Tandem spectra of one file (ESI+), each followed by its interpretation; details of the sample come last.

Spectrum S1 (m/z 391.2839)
57.0704,13 <C4H9+>; 71.0858,17 <C5H11+>; 81.0700,11 <C6H9+>; 86.0965,9; 95.0856,10 <C7H11+>; 105.0700,10 <C8H9+>; 107.0856,8 <C8H11+>; 135.1171,8 <C10H15+>; 145.1013,13 <C11H13+>; 147.1169,11 <C11H15+>; 149.0235,100 <C8H5O3+>; 150.0269,10; 159.1168,26 <C12H15+>; 161.1325,10 <C12H17+>; 167.0340,13 <C8H7O4+>; 184.0738,9; 199.1484,8 <C15H19+ loss of C9H20O4>; 309.2569,12 <C23H33+ loss of CH6O4>; 337.2523,14 <C24H33O+ loss of 3 H2O>; 355.2631,62 <C24H35O2+ loss of 2 H2O>; 356.2666,23; 373.2737,26 <C24H37O3+ loss of H2O>
ID: Ion formula C24H39O4+; adduct and structure open. RT 335 s.

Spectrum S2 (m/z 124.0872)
54.0343,2 <C3H4N+ loss of C3H6N2>; 56.0500,9 <C3H6N+ loss of C3H4N2>; 59.0608,3 <C2H7N2+ loss of C4H3N>; 68.0498,5 <C4H6N+ loss of C2H4N2>; 69.0701,2 <C5H9+ loss of CHN3>; 70.0654,4 <C4H8N+ loss of C2H2N2>; 80.0497,5 <C5H6N+ loss of CH4N2>; 81.0449,15 <C4H5N2+ loss of C2H5N>; 81.0698,2; 82.0527,43; 83.0605,31 <C4H7N2+ loss of C2H3N>; 84.0445,3; 84.0558,2 <C3H6N3+ loss of C3H4>; 85.0761,3 <C4H9N2+ loss of C2HN>; 95.0604,2 <C5H7N2+ loss of CH3N>; 96.0445,2; 96.0682,5; 97.0761,7 <C5H9N2+ loss of HCN>; 107.0604,10 <C6H7N2+ loss of NH3>; 108.0806,1; 109.0760,3; 124.0871,100 <precursor>
ID: Ion formula C6H10N3+; adduct and structure open. RT 336 s.

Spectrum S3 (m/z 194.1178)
58.0656,18 <C3H8N+ loss of C8H8O2>; 70.0660,4 <C4H8N+ loss of C7H8O2>; 85.0762,5; 89.0606,5; 109.0774,4; 110.0714,10; 111.0807,4 <C7H11O+ loss of C4H5NO>; 111.0917,11; 112.0870,11; 113.9638,31; 124.0887,4; 131.9744,19; 135.0442,53 <C8H7O2+ loss of C3H9N>; 135.1187,4; 136.0496,6; 136.0889,8; 149.0842,4; 151.0999,8; 153.1134,9; 167.0701,5; 177.1133,5; 194.1179,100 <precursor>
ID: Ion formula C11H16NO2+; adduct and structure open. May be an in-source fragment. RT 339 s.

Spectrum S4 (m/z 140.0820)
56.0500,4 <C3H6N+ loss of C3H4N2O>; 56.9427,5; 57.0452,6 <C2H5N2+ loss of C4H5NO>; 58.0292,11 <C2H4NO+ loss of C4H6N2>; 59.0608,4 <C2H7N2+ loss of C4H3NO>; 70.0654,4; 71.0606,4 <C3H7N2+ loss of C3H3NO>; 72.9373,16; 90.9477,11; 95.0604,6 <C5H7N2+ loss of CH3NO>; 97.0761,5 <C5H9N2+ loss of HNCO>; 98.0713,100 <C4H8N3+ loss of C2H2O>; 99.0553,21 <C4H7N2O+ loss of C2H3N>; 99.0746,6; 100.0506,7 <C3H6N3O+ loss of C3H4>; 113.9638,42; 116.9720,35; 118.9675,11; 122.0714,58 <C6H8N3+ loss of H2O>; 123.0749,5; 131.9744,23; 140.0820,54 <precursor>
ID: C6H10N3O+; most likely C6H9N3O as [M+H]+. No structure assigned. RT 342 s.

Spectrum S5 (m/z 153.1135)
68.0498,7 <C4H6N+ loss of C3H7N3>; 69.0451,5 <C3H5N2+ loss of C4H8N2>; 70.0654,21 <C4H8N+ loss of C3H5N3>; 71.0606,10 <C3H7N2+ loss of C4H6N2>; 72.0811,8 <C4H10N+ loss of C3H3N3>; 72.9373,6; 83.0605,7 <C4H7N2+ loss of C3H6N2>; 85.0760,16 <C4H9N2+ loss of C3H4N2>; 89.0020,6; 95.0604,19 <C5H7N2+ loss of C2H6N2>; 97.0760,7 <C5H9N2+ loss of C2H4N2>; 109.0761,10 <C6H9N2+ loss of CH4N2>; 110.0714,47 <C5H8N3+ loss of C2H5N>; 111.0793,100; 111.0913,40 <C6H11N2+ loss of CH2N2>; 112.0872,87 <C5H10N3+ loss of C2H3N>; 113.9637,16; 114.1027,10 <C5H12N3+ loss of C2HN>; 124.0872,10 <C6H10N3+ loss of CH3N>; 131.9744,9; 136.0871,21 <C7H10N3+ loss of NH3>; 153.1134,48 <precursor>
ID: Ion formula C7H13N4+; adduct and structure open. RT 344 s.

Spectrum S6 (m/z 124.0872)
54.0343,4 <C3H4N+ loss of C3H6N2>; 56.0500,9 <C3H6N+ loss of C3H4N2>; 68.0498,5 <C4H6N+ loss of C2H4N2>; 70.0654,3; 80.0496,3; 81.0449,28 <C4H5N2+ loss of C2H5N>; 82.0526,100; 83.0559,9; 83.0604,48 <C4H7N2+ loss of C2H3N>; 95.0603,4 <C5H7N2+ loss of CH3N>; 96.0682,7; 97.0761,7 <C5H9N2+ loss of HCN>; 107.0603,8 <C6H7N2+ loss of NH3>; 124.0871,96 <precursor>
ID: Ion formula C6H10N3+; adduct and structure open. RT 347 s.

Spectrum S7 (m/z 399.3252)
57.0703,8 <C4H9+>; 69.0702,18 <C5H9+>; 81.0700,28 <C6H9+>; 83.0856,11 <C6H11+>; 85.0286,11 <C4H5O2+>; 93.0699,10 <C7H9+>; 95.0855,28 <C7H11+>; 97.0648,63 <C6H9O+>; 107.0855,13 <C8H11+>; 109.0649,59 <C7H9O+>; 109.1012,22 <C8H13+>; 121.1012,12 <C9H13+>; 123.1169,10 <C9H15+>; 135.1170,23 <C10H15+>; 147.1188,9; 149.1326,12 <C11H17+>; 161.0960,10 <C11H13O+>; 163.1481,10 <C12H19+>; 263.2363,14 <C18H31O+ loss of C9H12O>; 299.2356,9 <C21H31O+ loss of C6H12O>; 383.3309,14; 399.3257,100 <precursor>
ID: C27H43O2+; most likely C27H42O2 as [M+H]+. No structure assigned. RT 347 s.
Chance of each structure for C27H42O2 [M+H]+: 0.13 3-oxocholest-4-en-26-al, CC(C=O)CCCC(C)C1CCC2C3CCC4=CC(=O)CCC4(C)C3CCC12C | 0.07 Cholest-4-ene-3,24-dione, CC(C)C(=O)CCC(C)C1CCC2C3CCC4=CC(=O)CCC4(C)C3CCC12C | 0.04 C=CC(C)(C)C(O)C(C)C1CCC2C3CCC4=CC(=O)CCC4(C)C3CCC12C | 0.04 C=CC(C)CC(O)C(C)C1CCC2C3CCC4=CC(=O)CCC4(C)C3CCC12C | 0.72 not listed

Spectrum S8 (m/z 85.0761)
56.0499,17 <C3H6N+ loss of CH3N>; 57.0455,2 <C2H5N2+ loss of C2H4>; 57.0533,8; 58.0656,19 <C3H8N+ loss of HCN>; 68.0498,18 <C4H6N+ loss of NH3>; 69.0581,1; 69.0707,2; 70.0654,2; 85.0761,100 <precursor>
ID: Ion formula C4H9N2+; adduct and structure open. RT 350 s.

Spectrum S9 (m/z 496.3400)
60.0812,5 <C3H10N+>; 86.0965,18 <C5H12N+>; 87.0440,7 <C4H7O2+>; 104.1070,81 <C5H14NO+>; 105.1103,5; 124.9999,7 <C2H6O4P+>; 184.0734,100 <C5H15NO4P+>; 185.0771,6; 478.3284,5 <C24H49NO6P+ loss of H2O>; 496.3392,13 <precursor>
ID: Level 3: LPC 16:0 | C24H50NO7P | [M+H]+. Branching and the place of the chain on the backbone are not determined. RT 350 s.

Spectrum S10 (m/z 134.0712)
64.9276,8; 65.0263,6; 66.0341,4; 68.0498,5 <C4H6N+ loss of C3H2N2>; 69.0212,3; 84.0319,9; 92.0369,5; 93.0447,100 <C5H5N2+ loss of C2H3N>; 94.0525,81; 95.0604,17 <C5H7N2+ loss of C2HN>; 96.0681,7; 107.0604,6 <C6H7N2+ loss of HCN>; 108.0562,3; 108.0682,10; 109.0761,7; 111.0553,3; 120.0557,3; 123.9645,8; 132.0558,6; 134.0715,96 <precursor>
ID: Ion formula C7H8N3+; adduct and structure open. RT 351 s.

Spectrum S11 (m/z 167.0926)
83.0605,3; 109.0761,4 <C6H9N2+ loss of CH2N2O>; 111.0918,4; 124.0871,16 <C6H10N3+ loss of HNCO>; 125.0823,100 <C5H9N4+ loss of C2H2O>; 126.0857,6; 150.1025,4; 167.0925,11 <precursor>
ID: C7H11N4O+; most likely C7H10N4O as [M+H]+. No structure assigned. Likely class: Organonitrogen compounds. RT 354 s.
Chance of each structure for C7H10N4O [M+H]+: 0.06 CC(=O)Nc1nc(C)nc(C)n1 (in silico) | 0.05 CC(=O)Nc1nnc(C)c(C)n1 (in silico) | 0.04 N-[6-(methylamino)pyrimidin-4-yl]acetamide, CNc1cc(NC(C)=O)ncn1 | 0.85 not listed

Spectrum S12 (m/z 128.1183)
58.0656,4; 59.0608,17 <C2H7N2+ loss of C4H7N>; 60.0448,8; 70.0654,46 <C4H8N+ loss of C2H6N2>; 72.0810,3; 83.0605,6 <C4H7N2+ loss of C2H7N>; 84.0445,5; 84.0808,6 <C5H10N+ loss of CH4N2>; 85.0761,28 <C4H9N2+ loss of C2H5N>; 86.0601,4; 111.0917,100 <C6H11N2+ loss of NH3>; 112.0950,8; 128.1183,11 <precursor>
ID: Ion formula C6H14N3+; adduct and structure open. RT 355 s.
Chance of each structure for C6H13N3 [M+H]+: 0.10 2-(2-methyl-4,5-dihydroimidazol-1-yl)ethanamine, CC1=NCCN1CCN | 0.90 not listed

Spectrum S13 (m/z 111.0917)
54.0343,5 <C3H4N+ loss of C3H7N>; 56.0499,3 <C3H6N+ loss of C3H5N>; 58.0655,2 <C3H8N+ loss of C3H3N>; 68.0498,12 <C4H6N+ loss of C2H5N>; 69.0450,16 <C3H5N2+ loss of C3H6>; 70.0290,2; 70.0528,20; 70.0654,47 <C4H8N+ loss of C2H3N>; 71.0368,13; 71.0606,14 <C3H7N2+ loss of C3H4>; 83.0604,29 <C4H7N2+ loss of C2H4>; 84.0809,2; 85.0761,9 <C4H9N2+ loss of C2H2>; 87.0040,18; 88.0042,28; 89.0019,14; 94.0651,3 <C6H8N+ loss of NH3>; 95.0603,10 <C5H7N2+ loss of CH4>; 96.0807,3; 97.0095,18; 98.0072,10; 111.0917,100 <precursor>
ID: Ion formula C6H11N2+; adduct and structure open. RT 356 s.

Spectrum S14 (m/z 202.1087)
79.0292,4 <C4H3N2+ loss of C6H9N3>; 93.0448,5 <C5H5N2+ loss of C5H7N3>; 119.0604,3; 120.0558,16 <C6H6N3+ loss of C4H6N2>; 121.0641,4; 134.0716,5 <C7H8N3+ loss of C3H4N2>; 161.0821,100 <C8H9N4+ loss of C2H3N>; 162.0873,10; 179.0927,15; 202.1088,17 <precursor>
ID: Ion formula C10H12N5+; adduct and structure open. RT 359 s.

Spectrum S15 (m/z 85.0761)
56.0500,16 <C3H6N+ loss of CH3N>; 57.0455,2 <C2H5N2+ loss of C2H4>; 57.0533,8; 58.0656,20 <C3H8N+ loss of HCN>; 68.0498,18 <C4H6N+ loss of NH3>; 69.0580,1; 69.0707,2; 70.0659,2; 71.0612,1 <C3H7N2+ loss of CH2>; 85.0761,100 <precursor>
ID: Ion formula C4H9N2+; adduct and structure open. RT 361 s.

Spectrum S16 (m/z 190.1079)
67.0294,25 <C3H3N2+ loss of C6H9N3>; 80.0496,22 <C5H6N+ loss of C4H6N4>; 81.0448,5 <C4H5N2+ loss of C5H7N3>; 83.0604,4 <C4H7N2+ loss of C5H5N3>; 107.0604,14 <C6H7N2+ loss of C3H5N3>; 108.0557,16 <C5H6N3+ loss of C4H6N2>; 108.9044,7; 109.0761,7 <C6H9N2+ loss of C3H3N3>; 110.0714,10 <C5H8N3+ loss of C4H4N2>; 122.0713,7 <C6H8N3+ loss of C3H4N2>; 124.0871,18 <C6H10N3+ loss of C3H2N2>; 146.0965,5; 148.0869,18 <C8H10N3+ loss of CH2N2>; 148.9960,6; 149.0822,100 <C7H9N4+ loss of C2H3N>; 150.0907,8; 150.1045,6; 151.0996,5; 167.0067,19; 173.0822,6 <C9H9N4+ loss of NH3>; 175.0977,4; 190.1118,14
ID: Ion formula C9H12N5+; adduct and structure open. RT 361 s.

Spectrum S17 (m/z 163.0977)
54.0344,66 <C3H4N+ loss of C5H7N3>; 80.0370,4; 81.0449,59 <C4H5N2+ loss of C4H6N2>; 82.0527,59; 83.0605,16 <C4H7N2+ loss of C4H4N2>; 95.0604,11 <C5H7N2+ loss of C3H4N2>; 97.0761,8 <C5H9N2+ loss of C3H2N2>; 98.0713,8 <C4H8N3+ loss of C4H3N>; 107.0604,4 <C6H7N2+ loss of C2H4N2>; 113.9638,9; 120.0557,4; 121.0636,12; 121.0761,5 <C7H9N2+ loss of CH2N2>; 122.0715,100 <C6H8N3+ loss of C2H3N>; 123.0665,7 <C5H7N4+ loss of C3H4>; 123.0791,49; 124.0867,7 <C6H10N3+ loss of C2HN>; 131.9744,6; 136.0872,26 <C7H10N3+ loss of HCN>; 140.0821,21; 148.0867,4; 163.0978,64 <precursor>
ID: Ion formula C8H11N4+; adduct and structure open. RT 362 s.

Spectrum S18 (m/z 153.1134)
58.0656,5 <C3H8N+ loss of C4H5N3>; 68.0498,8 <C4H6N+ loss of C3H7N3>; 69.0450,5 <C3H5N2+ loss of C4H8N2>; 70.0654,23 <C4H8N+ loss of C3H5N3>; 71.0606,11 <C3H7N2+ loss of C4H6N2>; 72.0810,6 <C4H10N+ loss of C3H3N3>; 83.0605,9 <C4H7N2+ loss of C3H6N2>; 85.0761,16 <C4H9N2+ loss of C3H4N2>; 95.0604,23 <C5H7N2+ loss of C2H6N2>; 97.0760,12 <C5H9N2+ loss of C2H4N2>; 109.0761,11 <C6H9N2+ loss of CH4N2>; 110.0714,47 <C5H8N3+ loss of C2H5N>; 111.0794,91; 111.0914,45 <C6H11N2+ loss of CH2N2>; 112.0872,100 <C5H10N3+ loss of C2H3N>; 113.0898,6; 113.1073,6 <C6H13N2+ loss of CN2>; 114.1027,9 <C5H12N3+ loss of C2HN>; 124.0871,9 <C6H10N3+ loss of CH3N>; 136.0871,28 <C7H10N3+ loss of NH3>; 137.1074,5; 153.1134,41 <precursor>
ID: Ion formula C7H13N4+; adduct and structure open. RT 365 s.

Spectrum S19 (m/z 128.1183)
59.0608,15 <C2H7N2+ loss of C4H7N>; 60.0448,8; 70.0654,42 <C4H8N+ loss of C2H6N2>; 72.0810,4; 83.0604,5 <C4H7N2+ loss of C2H7N>; 84.0445,4; 84.0808,6 <C5H10N+ loss of CH4N2>; 85.0761,23 <C4H9N2+ loss of C2H5N>; 86.0064,4; 86.0601,3; 111.0917,100 <C6H11N2+ loss of NH3>; 112.0950,8; 128.1183,12 <precursor>
ID: Ion formula C6H14N3+; adduct and structure open. RT 365 s.
Chance of each structure for C6H13N3 [M+H]+: 0.10 2-(2-methyl-4,5-dihydroimidazol-1-yl)ethanamine, CC1=NCCN1CCN | 0.90 not listed

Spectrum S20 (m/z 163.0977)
54.0343,60 <C3H4N+ loss of C5H7N3>; 72.9374,5; 80.0370,4; 81.0448,54 <C4H5N2+ loss of C4H6N2>; 82.0526,53; 83.0604,15 <C4H7N2+ loss of C4H4N2>; 95.0604,11 <C5H7N2+ loss of C3H4N2>; 97.0761,8 <C5H9N2+ loss of C3H2N2>; 98.0713,8 <C4H8N3+ loss of C4H3N>; 113.9637,15; 120.0556,4 <C6H6N3+ loss of C2H5N>; 121.0636,10; 121.0763,5 <C7H9N2+ loss of CH2N2>; 122.0714,100 <C6H8N3+ loss of C2H3N>; 123.0667,6 <C5H7N4+ loss of C3H4>; 123.0792,46; 124.0881,7 <C6H10N3+ loss of C2HN>; 131.9744,9; 136.0872,25 <C7H10N3+ loss of HCN>; 140.0820,20; 148.0866,4; 163.0977,61 <precursor>
ID: Ion formula C8H11N4+; adduct and structure open. RT 372 s.

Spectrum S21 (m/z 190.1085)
67.0294,26 <C3H3N2+ loss of C6H9N3>; 80.0496,18 <C5H6N+ loss of C4H6N4>; 107.0604,16 <C6H7N2+ loss of C3H5N3>; 108.0558,13 <C5H6N3+ loss of C4H6N2>; 108.9042,5; 109.0762,6 <C6H9N2+ loss of C3H3N3>; 110.0714,8 <C5H8N3+ loss of C4H4N2>; 121.9677,5; 122.0713,6 <C6H8N3+ loss of C3H4N2>; 123.9656,4; 124.0871,16 <C6H10N3+ loss of C3H2N2>; 146.0966,6; 148.0760,4; 148.0889,20; 148.9960,5; 149.0822,100 <C7H9N4+ loss of C2H3N>; 150.0900,6; 150.1043,5; 151.0979,5 <C7H11N4+ loss of C2HN>; 167.0068,15; 173.0824,7 <C9H9N4+ loss of NH3>; 190.1117,12
ID: Ion formula C9H12N5+; adduct and structure open. RT 372 s.

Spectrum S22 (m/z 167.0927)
109.0761,4; 124.0871,16 <C6H10N3+ loss of HNCO>; 125.0823,100 <C5H9N4+ loss of C2H2O>; 126.0861,6; 150.1026,4; 167.0924,11 <precursor>
ID: C7H11N4O+; most likely C7H10N4O as [M+H]+. No structure assigned. Likely class: Organonitrogen compounds. RT 375 s.
Chance of each structure for C7H10N4O [M+H]+: 0.06 CC(=O)Nc1nc(C)nc(C)n1 (in silico) | 0.05 CC(=O)Nc1nnc(C)c(C)n1 (in silico) | 0.04 N-[6-(methylamino)pyrimidin-4-yl]acetamide, CNc1cc(NC(C)=O)ncn1 | 0.85 not listed

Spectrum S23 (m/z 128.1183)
58.0656,3; 59.0608,14 <C2H7N2+ loss of C4H7N>; 60.0448,7; 70.0654,36 <C4H8N+ loss of C2H6N2>; 72.0810,4; 83.0605,5 <C4H7N2+ loss of C2H7N>; 84.0444,4; 84.0808,6 <C5H10N+ loss of CH4N2>; 85.0761,18 <C4H9N2+ loss of C2H5N>; 86.0064,5; 86.0601,3; 111.0917,100 <C6H11N2+ loss of NH3>; 112.0950,8; 128.1183,12 <precursor>
ID: Ion formula C6H14N3+; adduct and structure open. RT 375 s.
Chance of each structure for C6H13N3 [M+H]+: 0.10 2-(2-methyl-4,5-dihydroimidazol-1-yl)ethanamine, CC1=NCCN1CCN | 0.90 not listed

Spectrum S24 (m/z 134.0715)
64.9276,7; 65.0264,6; 66.0341,5 <C4H4N+ loss of C3H4N2>; 67.0420,3; 68.0498,4 <C4H6N+ loss of C3H2N2>; 69.0212,4; 84.0319,9; 90.0007,3; 92.0369,5; 93.0448,97 <C5H5N2+ loss of C2H3N>; 94.0526,84; 95.0604,15 <C5H7N2+ loss of C2HN>; 96.0681,7; 107.0605,6 <C6H7N2+ loss of HCN>; 108.0683,10; 109.0761,7; 111.0554,3; 120.0557,3; 123.9645,7; 132.0559,7; 134.0715,100 <precursor>
ID: Ion formula C7H8N3+; adduct and structure open. RT 379 s.

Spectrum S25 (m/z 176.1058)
54.0343,4; 68.0498,5 <C4H6N+ loss of C5H9NaO>; 82.0526,68; 83.0559,4; 83.0605,6; 93.0448,8; 94.0526,21; 95.0604,40; 96.0685,5; 108.0682,14; 120.0557,10; 122.0714,4; 134.0715,51; 135.0793,100; 136.0849,9; 148.0869,3; 153.0897,7; 161.0821,13; 176.1058,89 <precursor>
ID: Ion formula C9H15NNaO+; adduct and structure open. This ion alone may not settle the call. RT 380 s.

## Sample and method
Source: Mus musculus
Acquired on: Q Exactive
Preparation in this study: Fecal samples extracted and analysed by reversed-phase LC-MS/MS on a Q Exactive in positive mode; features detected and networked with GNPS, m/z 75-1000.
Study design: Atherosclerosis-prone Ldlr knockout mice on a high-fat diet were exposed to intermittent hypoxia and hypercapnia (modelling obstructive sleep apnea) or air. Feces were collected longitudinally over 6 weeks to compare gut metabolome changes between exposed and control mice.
Sample metadata: medium: high-fat diet; material: feces; health: obstructive sleep apnea model; treatment: intermittent hypoxia and hypercapnia; time: age 11.5 weeks; method: RPLC positive mode Q Exactive; genotype: Ldlr knockout
Title: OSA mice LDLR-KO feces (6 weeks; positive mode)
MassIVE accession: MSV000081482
